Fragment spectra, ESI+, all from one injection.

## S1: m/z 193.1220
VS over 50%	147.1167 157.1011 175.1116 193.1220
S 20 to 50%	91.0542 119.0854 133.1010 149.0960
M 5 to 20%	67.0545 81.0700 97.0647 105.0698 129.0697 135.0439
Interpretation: Ion formula C12H17O2+; adduct and structure open. (p = 1.00). RT = 4.0 min.
Peak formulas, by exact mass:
- m/z 67.0545 C5H7+
- m/z 81.0700 C6H9+
- m/z 91.0542 C7H7+
- m/z 97.0647 C6H9O+ loss of C6H8O
- m/z 105.0698 C8H9+ loss of C4H8O2
- m/z 119.0854 C9H11+ loss of C3H6O2
- m/z 129.0697 C10H9+ loss of C2H8O2
- m/z 133.1010 C10H13+ loss of C2H4O2
- m/z 135.0439 C8H7O2+ loss of C4H10
- m/z 147.1167 C11H15+ loss of CH2O2
- m/z 149.0960 C10H13O+ loss of C2H4O
- m/z 157.1011 C12H13+ loss of 2 H2O
- m/z 175.1116 C12H15O+ loss of H2O
- m/z 193.1220 C12H17O2+ (precursor)

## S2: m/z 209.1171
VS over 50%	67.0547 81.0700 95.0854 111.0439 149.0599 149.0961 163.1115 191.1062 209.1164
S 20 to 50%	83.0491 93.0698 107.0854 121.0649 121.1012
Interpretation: Ion formula C12H17O3+; adduct and structure open. (p = 1.00). RT = 4.4 min.
Peak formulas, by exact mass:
- m/z 67.0547 C5H7+
- m/z 81.0700 C6H9+
- m/z 83.0491 C5H7O+
- m/z 93.0698 C7H9+
- m/z 95.0854 C7H11+
- m/z 107.0854 C8H11+
- m/z 111.0439 C6H7O2+ loss of C6H10O
- m/z 121.0649 C8H9O+ loss of C4H8O2
- m/z 121.1012 C9H13+ loss of C3H4O3
- m/z 149.0599 C9H9O2+ loss of C3H8O
- m/z 149.0961 C10H13O+ loss of C2H4O2
- m/z 163.1115 C11H15O+ loss of CH2O2
- m/z 191.1062 C12H15O2+ loss of H2O
- m/z 209.1164 C12H17O3+ (precursor)

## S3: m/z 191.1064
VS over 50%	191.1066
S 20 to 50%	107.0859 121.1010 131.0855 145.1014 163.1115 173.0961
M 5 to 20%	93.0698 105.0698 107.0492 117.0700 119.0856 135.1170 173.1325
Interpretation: Ion formula C12H15O2+; adduct and structure open. (p = 1.00). RT = 4.4 min.
Peak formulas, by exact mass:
- m/z 93.0698 C7H9+ loss of C5H6O2
- m/z 105.0698 C8H9+ loss of C4H6O2
- m/z 107.0492 C7H7O+ loss of C5H8O
- m/z 107.0859 C8H11+ loss of C4H4O2
- m/z 117.0700 C9H9+ loss of C3H6O2
- m/z 119.0856 C9H11+ loss of C3H4O2
- m/z 121.1010 C9H13+ loss of C3H2O2
- m/z 131.0855 C10H11+ loss of C2H4O2
- m/z 135.1170 C10H15+ loss of C2O2
- m/z 145.1014 C11H13+ loss of CH2O2
- m/z 163.1115 C11H15O+ loss of CO
- m/z 173.0961 C12H13O+ loss of H2O
- m/z 191.1066 C12H15O2+ (precursor)

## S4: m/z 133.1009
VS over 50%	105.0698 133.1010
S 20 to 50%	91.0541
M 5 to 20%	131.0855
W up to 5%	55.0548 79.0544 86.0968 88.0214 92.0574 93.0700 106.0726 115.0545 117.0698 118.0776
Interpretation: Ion formula C10H13+; adduct and structure open. (p = 1.00). RT = 4.7 min.
Peak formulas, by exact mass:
- m/z 79.0544 C6H7+ loss of C4H6
- m/z 91.0541 C7H7+ loss of C3H6
- m/z 105.0698 C8H9+ loss of C2H4
- m/z 133.1010 C10H13+ (precursor)

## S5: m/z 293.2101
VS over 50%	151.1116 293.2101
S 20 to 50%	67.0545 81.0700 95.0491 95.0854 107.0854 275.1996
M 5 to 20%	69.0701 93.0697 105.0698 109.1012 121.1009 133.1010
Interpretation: Ion formula C18H29O3+; adduct and structure open. (p = 1.00). RT = 5.0 min.
Peak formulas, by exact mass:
- m/z 67.0545 C5H7+
- m/z 69.0701 C5H9+
- m/z 81.0700 C6H9+
- m/z 93.0697 C7H9+
- m/z 95.0491 C6H7O+
- m/z 95.0854 C7H11+
- m/z 105.0698 C8H9+
- m/z 107.0854 C8H11+
- m/z 109.1012 C8H13+
- m/z 121.1009 C9H13+
- m/z 133.1010 C10H13+
- m/z 151.1116 C10H15O+
- m/z 275.1996 C18H27O2+ loss of H2O
- m/z 293.2101 C18H29O3+ (precursor)

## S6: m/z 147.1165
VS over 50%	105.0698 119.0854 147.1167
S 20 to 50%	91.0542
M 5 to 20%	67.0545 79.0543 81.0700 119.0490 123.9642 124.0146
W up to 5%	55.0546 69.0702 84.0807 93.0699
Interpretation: Ion formula C11H15+; adduct and structure open. (p = 1.00). RT = 5.0 min.
Peak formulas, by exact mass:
- m/z 55.0546 C4H7+ loss of C7H8
- m/z 67.0545 C5H7+ loss of C6H8
- m/z 69.0702 C5H9+ loss of C6H6
- m/z 79.0543 C6H7+ loss of C5H8
- m/z 81.0700 C6H9+ loss of C5H6
- m/z 91.0542 C7H7+ loss of C4H8
- m/z 93.0699 C7H9+ loss of C4H6
- m/z 105.0698 C8H9+ loss of C3H6
- m/z 119.0854 C9H11+ loss of C2H4
- m/z 147.1167 C11H15+ (precursor)

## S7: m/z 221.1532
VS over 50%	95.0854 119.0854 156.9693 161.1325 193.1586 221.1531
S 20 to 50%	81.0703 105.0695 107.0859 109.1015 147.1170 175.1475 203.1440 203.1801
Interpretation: Ion formula C14H21O2+; adduct and structure open. (p = 1.00). RT = 5.2 min.
Peak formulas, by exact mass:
- m/z 81.0703 C6H9+
- m/z 95.0854 C7H11+
- m/z 105.0695 C8H9+
- m/z 107.0859 C8H11+
- m/z 109.1015 C8H13+
- m/z 119.0854 C9H11+
- m/z 147.1170 C11H15+ loss of C3H6O2
- m/z 161.1325 C12H17+ loss of C2H4O2
- m/z 175.1475 C13H19+ loss of CH2O2
- m/z 193.1586 C13H21O+ loss of CO
- m/z 221.1531 C14H21O2+ (precursor)

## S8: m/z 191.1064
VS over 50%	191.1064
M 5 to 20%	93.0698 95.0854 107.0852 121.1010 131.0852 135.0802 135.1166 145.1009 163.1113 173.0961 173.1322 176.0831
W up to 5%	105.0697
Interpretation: Ion formula C12H15O2+; adduct and structure open. Possibly formed in the source. (p = 1.00). RT = 5.2 min.
Peak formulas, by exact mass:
- m/z 93.0698 C7H9+ loss of C5H6O2
- m/z 95.0854 C7H11+ loss of C5H4O2
- m/z 105.0697 C8H9+ loss of C4H6O2
- m/z 107.0852 C8H11+ loss of C4H4O2
- m/z 121.1010 C9H13+ loss of C3H2O2
- m/z 131.0852 C10H11+ loss of C2H4O2
- m/z 135.0802 C9H11O+ loss of C3H4O
- m/z 135.1166 C10H15+ loss of C2O2
- m/z 145.1009 C11H13+ loss of CH2O2
- m/z 163.1113 C11H15O+ loss of CO
- m/z 173.0961 C12H13O+ loss of H2O
- m/z 176.0831 C11H12O2+•
- m/z 191.1064 C12H15O2+ (precursor)

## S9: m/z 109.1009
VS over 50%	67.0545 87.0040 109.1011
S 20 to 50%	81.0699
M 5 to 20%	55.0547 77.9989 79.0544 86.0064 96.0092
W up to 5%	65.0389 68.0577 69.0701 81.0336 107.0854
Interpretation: Ion formula C8H13+; adduct and structure open. (p = 1.00). RT = 5.3 min.
Peak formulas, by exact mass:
- m/z 55.0547 C4H7+ loss of C4H6
- m/z 67.0545 C5H7+ loss of C3H6
- m/z 79.0544 C6H7+ loss of C2H6
- m/z 81.0699 C6H9+ loss of C2H4
- m/z 109.1011 C8H13+ (precursor)

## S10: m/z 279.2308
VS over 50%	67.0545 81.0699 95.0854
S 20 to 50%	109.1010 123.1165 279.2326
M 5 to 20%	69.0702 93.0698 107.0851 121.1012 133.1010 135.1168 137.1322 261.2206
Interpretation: Ion formula C18H31O2+; adduct and structure open. Likely class: Fatty Acyls. (p = 1.00). RT = 5.4 min.
Peak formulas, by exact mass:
- m/z 67.0545 C5H7+
- m/z 69.0702 C5H9+
- m/z 81.0699 C6H9+
- m/z 93.0698 C7H9+
- m/z 95.0854 C7H11+
- m/z 107.0851 C8H11+
- m/z 109.1010 C8H13+
- m/z 121.1012 C9H13+
- m/z 123.1165 C9H15+
- m/z 133.1010 C10H13+
- m/z 135.1168 C10H15+
- m/z 137.1322 C10H17+
- m/z 261.2206 C18H29O+ loss of H2O
- m/z 279.2326 C18H31O2+ (precursor)

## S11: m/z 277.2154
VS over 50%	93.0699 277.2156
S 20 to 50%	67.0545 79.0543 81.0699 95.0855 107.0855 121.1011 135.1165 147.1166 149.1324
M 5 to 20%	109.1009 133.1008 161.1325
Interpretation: Ion formula C18H29O2+; adduct and structure open. (p = 1.00). RT = 5.5 min.
Peak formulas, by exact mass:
- m/z 67.0545 C5H7+
- m/z 79.0543 C6H7+
- m/z 81.0699 C6H9+
- m/z 93.0699 C7H9+
- m/z 95.0855 C7H11+
- m/z 107.0855 C8H11+
- m/z 109.1009 C8H13+
- m/z 121.1011 C9H13+
- m/z 133.1008 C10H13+
- m/z 135.1165 C10H15+
- m/z 147.1166 C11H15+
- m/z 149.1324 C11H17+
- m/z 161.1325 C12H17+
- m/z 277.2156 C18H29O2+ (precursor)

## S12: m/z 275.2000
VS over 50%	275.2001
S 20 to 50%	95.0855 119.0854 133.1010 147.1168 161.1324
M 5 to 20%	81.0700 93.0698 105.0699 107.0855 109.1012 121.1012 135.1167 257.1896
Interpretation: Ion formula C18H27O2+; adduct and structure open. Likely class: Fatty Acyls. (p = 1.00). RT = 5.8 min.
Peak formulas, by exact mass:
- m/z 81.0700 C6H9+
- m/z 93.0698 C7H9+
- m/z 95.0855 C7H11+
- m/z 105.0699 C8H9+
- m/z 107.0855 C8H11+
- m/z 109.1012 C8H13+
- m/z 119.0854 C9H11+
- m/z 121.1012 C9H13+
- m/z 133.1010 C10H13+
- m/z 135.1167 C10H15+
- m/z 147.1168 C11H15+
- m/z 161.1324 C12H17+
- m/z 257.1896 C18H25O+ loss of H2O
- m/z 275.2001 C18H27O2+ (precursor)

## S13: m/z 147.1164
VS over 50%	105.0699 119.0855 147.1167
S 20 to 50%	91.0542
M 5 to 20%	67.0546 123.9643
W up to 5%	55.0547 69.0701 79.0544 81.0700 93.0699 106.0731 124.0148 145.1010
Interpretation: Ion formula C11H15+; adduct and structure open. (p = 1.00). RT = 5.8 min.
Peak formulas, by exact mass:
- m/z 55.0547 C4H7+ loss of C7H8
- m/z 67.0546 C5H7+ loss of C6H8
- m/z 79.0544 C6H7+ loss of C5H8
- m/z 81.0700 C6H9+ loss of C5H6
- m/z 91.0542 C7H7+ loss of C4H8
- m/z 93.0699 C7H9+ loss of C4H6
- m/z 105.0699 C8H9+ loss of C3H6
- m/z 119.0855 C9H11+ loss of C2H4
- m/z 147.1167 C11H15+ (precursor)

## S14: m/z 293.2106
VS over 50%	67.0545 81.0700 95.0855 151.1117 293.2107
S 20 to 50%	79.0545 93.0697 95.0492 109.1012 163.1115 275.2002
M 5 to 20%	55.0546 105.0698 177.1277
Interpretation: Ion formula C18H29O3+; adduct and structure open. Likely class: Fatty Acyls. (p = 1.00). RT = 5.8 min.
Peak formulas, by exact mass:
- m/z 55.0546 C4H7+
- m/z 67.0545 C5H7+
- m/z 79.0545 C6H7+
- m/z 81.0700 C6H9+
- m/z 93.0697 C7H9+
- m/z 95.0492 C6H7O+
- m/z 95.0855 C7H11+
- m/z 105.0698 C8H9+
- m/z 109.1012 C8H13+
- m/z 151.1117 C10H15O+
- m/z 163.1115 C11H15O+
- m/z 177.1277 C12H17O+
- m/z 275.2002 C18H27O2+ loss of H2O
- m/z 293.2107 C18H29O3+ (precursor)

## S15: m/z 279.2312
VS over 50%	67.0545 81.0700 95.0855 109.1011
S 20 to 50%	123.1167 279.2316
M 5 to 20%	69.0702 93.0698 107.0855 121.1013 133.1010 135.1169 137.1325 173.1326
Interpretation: Ion formula C18H31O2+; adduct and structure open. Likely class: Fatty Acyls. (p = 1.00). RT = 6.2 min.
Peak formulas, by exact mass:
- m/z 67.0545 C5H7+
- m/z 69.0702 C5H9+
- m/z 81.0700 C6H9+
- m/z 93.0698 C7H9+
- m/z 95.0855 C7H11+
- m/z 107.0855 C8H11+
- m/z 109.1011 C8H13+
- m/z 121.1013 C9H13+
- m/z 123.1167 C9H15+
- m/z 133.1010 C10H13+
- m/z 135.1169 C10H15+
- m/z 137.1325 C10H17+
- m/z 279.2316 C18H31O2+ (precursor)

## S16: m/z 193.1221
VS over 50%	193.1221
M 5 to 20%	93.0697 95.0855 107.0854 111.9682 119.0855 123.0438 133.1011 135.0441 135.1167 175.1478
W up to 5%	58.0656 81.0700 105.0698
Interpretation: Ion formula C12H17O2+; adduct and structure open. (p = 0.98). RT = 6.2 min.
Peak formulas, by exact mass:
- m/z 81.0700 C6H9+
- m/z 93.0697 C7H9+
- m/z 95.0855 C7H11+ loss of C5H6O2
- m/z 105.0698 C8H9+ loss of C4H8O2
- m/z 107.0854 C8H11+ loss of C4H6O2
- m/z 119.0855 C9H11+ loss of C3H6O2
- m/z 123.0438 C7H7O2+ loss of C5H10
- m/z 133.1011 C10H13+ loss of C2H4O2
- m/z 135.0441 C8H7O2+ loss of C4H10
- m/z 135.1167 C10H15+ loss of C2H2O2
- m/z 193.1221 C12H17O2+ (precursor)

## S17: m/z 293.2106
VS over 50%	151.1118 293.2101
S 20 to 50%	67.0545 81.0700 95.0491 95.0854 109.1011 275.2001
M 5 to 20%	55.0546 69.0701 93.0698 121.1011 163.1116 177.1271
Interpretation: Ion formula C18H29O3+; adduct and structure open. (p = 1.00). RT = 6.3 min.
Peak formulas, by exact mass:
- m/z 55.0546 C4H7+
- m/z 67.0545 C5H7+
- m/z 69.0701 C5H9+
- m/z 81.0700 C6H9+
- m/z 93.0698 C7H9+
- m/z 95.0491 C6H7O+
- m/z 95.0854 C7H11+
- m/z 109.1011 C8H13+
- m/z 121.1011 C9H13+
- m/z 151.1118 C10H15O+
- m/z 163.1116 C11H15O+
- m/z 177.1271 C12H17O+
- m/z 275.2001 C18H27O2+ loss of H2O
- m/z 293.2101 C18H29O3+ (precursor)

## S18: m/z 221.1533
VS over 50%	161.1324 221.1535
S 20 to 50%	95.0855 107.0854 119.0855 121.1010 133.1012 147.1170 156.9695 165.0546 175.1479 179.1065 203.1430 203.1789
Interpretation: Ion formula C14H21O2+; adduct and structure open. (p = 0.99). RT = 6.4 min.
Peak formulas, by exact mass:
- m/z 95.0855 C7H11+
- m/z 107.0854 C8H11+
- m/z 119.0855 C9H11+
- m/z 121.1010 C9H13+
- m/z 133.1012 C10H13+ loss of C4H8O2
- m/z 147.1170 C11H15+ loss of C3H6O2
- m/z 161.1324 C12H17+ loss of C2H4O2
- m/z 175.1479 C13H19+ loss of CH2O2
- m/z 179.1065 C11H15O2+ loss of C3H6
- m/z 203.1430 C14H19O+ loss of H2O
- m/z 221.1535 C14H21O2+ (precursor)

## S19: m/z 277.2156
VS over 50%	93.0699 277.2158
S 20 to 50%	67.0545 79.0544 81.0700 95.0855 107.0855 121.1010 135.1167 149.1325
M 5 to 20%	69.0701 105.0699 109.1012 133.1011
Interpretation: Ion formula C18H29O2+; adduct and structure open. (p = 1.00). RT = 6.4 min.
Peak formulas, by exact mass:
- m/z 67.0545 C5H7+
- m/z 69.0701 C5H9+
- m/z 79.0544 C6H7+
- m/z 81.0700 C6H9+
- m/z 93.0699 C7H9+
- m/z 95.0855 C7H11+
- m/z 105.0699 C8H9+
- m/z 107.0855 C8H11+
- m/z 109.1012 C8H13+
- m/z 121.1010 C9H13+
- m/z 133.1011 C10H13+
- m/z 135.1167 C10H15+
- m/z 149.1325 C11H17+
- m/z 277.2158 C18H29O2+ (precursor)

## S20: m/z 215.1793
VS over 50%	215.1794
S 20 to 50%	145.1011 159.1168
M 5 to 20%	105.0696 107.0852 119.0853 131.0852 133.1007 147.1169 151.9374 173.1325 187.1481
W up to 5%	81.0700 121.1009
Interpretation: Ion formula C16H23+; adduct and structure open. (p = 1.00). RT = 6.4 min.
Peak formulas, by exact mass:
- m/z 81.0700 C6H9+
- m/z 105.0696 C8H9+
- m/z 107.0852 C8H11+
- m/z 119.0853 C9H11+ loss of C7H12
- m/z 121.1009 C9H13+ loss of C7H10
- m/z 131.0852 C10H11+ loss of C6H12
- m/z 133.1007 C10H13+ loss of C6H10
- m/z 145.1011 C11H13+ loss of C5H10
- m/z 147.1169 C11H15+ loss of C5H8
- m/z 159.1168 C12H15+ loss of C4H8
- m/z 173.1325 C13H17+ loss of C3H6
- m/z 187.1481 C14H19+ loss of C2H4
- m/z 215.1794 C16H23+ (precursor)

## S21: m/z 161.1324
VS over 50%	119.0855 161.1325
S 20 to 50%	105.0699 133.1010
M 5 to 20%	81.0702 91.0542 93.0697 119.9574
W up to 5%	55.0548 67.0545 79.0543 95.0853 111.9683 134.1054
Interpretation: Ion formula C12H17+; adduct and structure open. (p = 0.99). RT = 6.5 min.
Peak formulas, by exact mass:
- m/z 67.0545 C5H7+ loss of C7H10
- m/z 79.0543 C6H7+ loss of C6H10
- m/z 81.0702 C6H9+ loss of C6H8
- m/z 91.0542 C7H7+ loss of C5H10
- m/z 93.0697 C7H9+ loss of C5H8
- m/z 95.0853 C7H11+ loss of C5H6
- m/z 105.0699 C8H9+ loss of C4H8
- m/z 119.0855 C9H11+ loss of C3H6
- m/z 133.1010 C10H13+ loss of C2H4
- m/z 161.1325 C12H17+ (precursor)

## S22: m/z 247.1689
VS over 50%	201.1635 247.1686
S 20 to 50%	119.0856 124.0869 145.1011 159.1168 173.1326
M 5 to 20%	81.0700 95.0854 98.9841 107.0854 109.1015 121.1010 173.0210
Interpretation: Ion formula C16H23O2+; adduct and structure open. (p = 1.00). RT = 6.6 min.
Peak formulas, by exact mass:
- m/z 81.0700 C6H9+
- m/z 95.0854 C7H11+
- m/z 107.0854 C8H11+
- m/z 109.1015 C8H13+
- m/z 119.0856 C9H11+
- m/z 121.1010 C9H13+
- m/z 145.1011 C11H13+
- m/z 159.1168 C12H15+ loss of C4H8O2
- m/z 173.1326 C13H17+ loss of C3H6O2
- m/z 201.1635 C15H21+ loss of CH2O2
- m/z 247.1686 C16H23O2+ (precursor)
Ranked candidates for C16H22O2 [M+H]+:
- C=C1CCCC2(C)CC3OC(=O)C4(CC4)C3CC12, p=0.19
- CC1=C2C3OC(=O)C(C)(C)C3CCC2(C)C=CC1, p=0.03
- other, p=0.78

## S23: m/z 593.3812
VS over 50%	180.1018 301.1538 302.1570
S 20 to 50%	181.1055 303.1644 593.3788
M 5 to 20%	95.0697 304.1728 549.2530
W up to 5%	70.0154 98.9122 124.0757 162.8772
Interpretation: Unassigned. RT = 6.7 min

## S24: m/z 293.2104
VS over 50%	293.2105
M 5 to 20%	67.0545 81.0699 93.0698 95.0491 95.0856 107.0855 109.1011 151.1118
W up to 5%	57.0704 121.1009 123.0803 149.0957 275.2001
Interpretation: Ion formula C18H29O3+; adduct and structure open. Possibly formed in the source. (p = 1.00). RT = 6.9 min.
Peak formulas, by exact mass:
- m/z 57.0704 C4H9+
- m/z 67.0545 C5H7+
- m/z 81.0699 C6H9+
- m/z 93.0698 C7H9+
- m/z 95.0491 C6H7O+
- m/z 95.0856 C7H11+
- m/z 107.0855 C8H11+
- m/z 109.1011 C8H13+
- m/z 121.1009 C9H13+
- m/z 123.0803 C8H11O+
- m/z 149.0957 C10H13O+
- m/z 151.1118 C10H15O+
- m/z 275.2001 C18H27O2+ loss of H2O
- m/z 293.2105 C18H29O3+ (precursor)

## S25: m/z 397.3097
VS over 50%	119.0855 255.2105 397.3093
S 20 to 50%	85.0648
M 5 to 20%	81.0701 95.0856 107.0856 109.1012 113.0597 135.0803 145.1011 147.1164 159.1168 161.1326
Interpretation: Ion formula C27H41O2+; adduct and structure open. (p = 0.99). RT = 6.9 min.
Peak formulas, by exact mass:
- m/z 81.0701 C6H9+
- m/z 85.0648 C5H9O+
- m/z 95.0856 C7H11+
- m/z 107.0856 C8H11+
- m/z 109.1012 C8H13+
- m/z 113.0597 C6H9O2+
- m/z 119.0855 C9H11+
- m/z 135.0803 C9H11O+
- m/z 145.1011 C11H13+
- m/z 147.1164 C11H15+
- m/z 159.1168 C12H15+
- m/z 161.1326 C12H17+
- m/z 255.2105 C19H27+
- m/z 397.3093 C27H41O2+ (precursor)

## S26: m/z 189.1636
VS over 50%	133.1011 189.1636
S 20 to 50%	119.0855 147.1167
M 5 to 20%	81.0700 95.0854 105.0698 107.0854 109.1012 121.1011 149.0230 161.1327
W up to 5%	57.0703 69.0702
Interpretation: Ion formula C14H21+; adduct and structure open. (p = 1.00). RT = 6.9 min.
Peak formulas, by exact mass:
- m/z 57.0703 C4H9+
- m/z 69.0702 C5H9+
- m/z 81.0700 C6H9+
- m/z 95.0854 C7H11+ loss of C7H10
- m/z 105.0698 C8H9+ loss of C6H12
- m/z 107.0854 C8H11+ loss of C6H10
- m/z 109.1012 C8H13+ loss of C6H8
- m/z 119.0855 C9H11+ loss of C5H10
- m/z 121.1011 C9H13+ loss of C5H8
- m/z 133.1011 C10H13+ loss of C4H8
- m/z 147.1167 C11H15+ loss of C3H6
- m/z 161.1327 C12H17+ loss of C2H4
- m/z 189.1636 C14H21+ (precursor)
Ranked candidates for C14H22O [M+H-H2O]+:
- C=C(C)C1CCC2(C)CCC(O)C=C2C1, p=0.09
- CC1(O)CCC2C=CCC3C(C21)C3(C)C (in silico), p=0.03
- CC1=CC2(C=CC(C)O2)C(C(C)C)CC1, p=0.03
- other, p=0.85

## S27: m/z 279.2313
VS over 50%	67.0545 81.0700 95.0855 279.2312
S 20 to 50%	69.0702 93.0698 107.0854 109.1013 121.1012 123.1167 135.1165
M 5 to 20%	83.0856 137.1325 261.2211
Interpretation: Ion formula C18H31O2+; adduct and structure open. Likely class: Fatty Acyls. Possibly formed in the source. (p = 1.00). RT = 6.9 min.
Peak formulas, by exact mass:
- m/z 67.0545 C5H7+
- m/z 69.0702 C5H9+
- m/z 81.0700 C6H9+
- m/z 83.0856 C6H11+
- m/z 93.0698 C7H9+
- m/z 95.0855 C7H11+
- m/z 107.0854 C8H11+
- m/z 109.1013 C8H13+
- m/z 121.1012 C9H13+
- m/z 123.1167 C9H15+
- m/z 135.1165 C10H15+
- m/z 137.1325 C10H17+
- m/z 261.2211 C18H29O+ loss of H2O
- m/z 279.2312 C18H31O2+ (precursor)

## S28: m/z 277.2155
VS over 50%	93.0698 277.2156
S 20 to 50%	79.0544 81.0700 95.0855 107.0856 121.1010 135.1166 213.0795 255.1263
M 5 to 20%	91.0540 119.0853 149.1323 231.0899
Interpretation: Ion formula C18H29O2+; adduct and structure open. (p = 1.00). RT = 7.0 min.
Peak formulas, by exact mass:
- m/z 79.0544 C6H7+
- m/z 81.0700 C6H9+
- m/z 91.0540 C7H7+
- m/z 93.0698 C7H9+
- m/z 95.0855 C7H11+
- m/z 107.0856 C8H11+
- m/z 119.0853 C9H11+
- m/z 121.1010 C9H13+
- m/z 135.1166 C10H15+
- m/z 149.1323 C11H17+
- m/z 277.2156 C18H29O2+ (precursor)

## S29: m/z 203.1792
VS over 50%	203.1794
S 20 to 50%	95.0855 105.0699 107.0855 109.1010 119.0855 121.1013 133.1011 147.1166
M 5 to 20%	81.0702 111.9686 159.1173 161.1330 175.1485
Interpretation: Ion formula C15H23+; adduct and structure open. (p = 1.00). RT = 7.0 min.
Peak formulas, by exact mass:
- m/z 81.0702 C6H9+
- m/z 95.0855 C7H11+
- m/z 105.0699 C8H9+ loss of C7H14
- m/z 107.0855 C8H11+ loss of C7H12
- m/z 109.1010 C8H13+ loss of C7H10
- m/z 119.0855 C9H11+ loss of C6H12
- m/z 121.1013 C9H13+ loss of C6H10
- m/z 133.1011 C10H13+ loss of C5H10
- m/z 147.1166 C11H15+ loss of C4H8
- m/z 159.1173 C12H15+ loss of C3H8
- m/z 161.1330 C12H17+ loss of C3H6
- m/z 175.1485 C13H19+ loss of C2H4
- m/z 203.1794 C15H23+ (precursor)

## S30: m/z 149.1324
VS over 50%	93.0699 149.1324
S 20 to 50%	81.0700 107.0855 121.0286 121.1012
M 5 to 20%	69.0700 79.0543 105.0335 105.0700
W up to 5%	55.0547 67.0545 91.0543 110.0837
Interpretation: Ion formula C11H17+; adduct and structure open. (p = 1.00). RT = 7.1 min.
Peak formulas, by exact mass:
- m/z 55.0547 C4H7+ loss of C7H10
- m/z 67.0545 C5H7+ loss of C6H10
- m/z 69.0700 C5H9+ loss of C6H8
- m/z 79.0543 C6H7+ loss of C5H10
- m/z 81.0700 C6H9+ loss of C5H8
- m/z 91.0543 C7H7+ loss of C4H10
- m/z 93.0699 C7H9+ loss of C4H8
- m/z 105.0700 C8H9+ loss of C3H8
- m/z 107.0855 C8H11+ loss of C3H6
- m/z 121.1012 C9H13+ loss of C2H4
- m/z 149.1324 C11H17+ (precursor)

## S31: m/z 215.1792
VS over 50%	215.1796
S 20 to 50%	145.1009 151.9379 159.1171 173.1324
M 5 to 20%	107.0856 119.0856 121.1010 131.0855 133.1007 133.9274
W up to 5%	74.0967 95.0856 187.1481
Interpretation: Ion formula C16H23+; adduct and structure open. (p = 1.00). RT = 7.1 min.
Peak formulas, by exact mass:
- m/z 95.0856 C7H11+
- m/z 107.0856 C8H11+
- m/z 119.0856 C9H11+ loss of C7H12
- m/z 121.1010 C9H13+ loss of C7H10
- m/z 131.0855 C10H11+ loss of C6H12
- m/z 133.1007 C10H13+ loss of C6H10
- m/z 145.1009 C11H13+ loss of C5H10
- m/z 159.1171 C12H15+ loss of C4H8
- m/z 173.1324 C13H17+ loss of C3H6
- m/z 187.1481 C14H19+ loss of C2H4
- m/z 215.1796 C16H23+ (precursor)

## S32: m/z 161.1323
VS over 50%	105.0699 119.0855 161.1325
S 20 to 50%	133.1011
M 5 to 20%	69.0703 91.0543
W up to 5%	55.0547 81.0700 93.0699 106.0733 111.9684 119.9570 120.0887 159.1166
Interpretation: Ion formula C12H17+; adduct and structure open. (p = 0.99). RT = 7.1 min.
Peak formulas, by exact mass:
- m/z 55.0547 C4H7+
- m/z 69.0703 C5H9+ loss of C7H8
- m/z 81.0700 C6H9+ loss of C6H8
- m/z 91.0543 C7H7+ loss of C5H10
- m/z 93.0699 C7H9+ loss of C5H8
- m/z 105.0699 C8H9+ loss of C4H8
- m/z 119.0855 C9H11+ loss of C3H6
- m/z 133.1011 C10H13+ loss of C2H4
- m/z 161.1325 C12H17+ (precursor)

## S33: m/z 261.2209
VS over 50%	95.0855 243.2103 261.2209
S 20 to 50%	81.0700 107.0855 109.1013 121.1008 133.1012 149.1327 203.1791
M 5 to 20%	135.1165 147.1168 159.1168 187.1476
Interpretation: Ion formula C18H29O+; adduct and structure open. (p = 1.00). RT = 7.1 min.
Peak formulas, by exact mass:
- m/z 81.0700 C6H9+
- m/z 95.0855 C7H11+
- m/z 107.0855 C8H11+
- m/z 109.1013 C8H13+
- m/z 121.1008 C9H13+
- m/z 133.1012 C10H13+
- m/z 135.1165 C10H15+
- m/z 147.1168 C11H15+
- m/z 149.1327 C11H17+
- m/z 159.1168 C12H15+
- m/z 187.1476 C14H19+ loss of C4H10O
- m/z 203.1791 C15H23+ loss of C3H6O
- m/z 243.2103 C18H27+ loss of H2O
- m/z 261.2209 C18H29O+ (precursor)

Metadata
Sample origin: Mus musculus
Mass spectrometer: Q Exactive
Sample: extract: methanol-water (1:1); time: post stress; strain: C57BL/6N; treatment: BBS (control); latitude and longitude as deposited: 42.06 N, 87.67 W; sleep: sleep deprivation; material: stool; method: C18 reverse phase, positive mode, Q Exactive
Dataset: ONR Primary - Stool
Tags: sleep, GNPS, ONR, Stool, Metabolomics
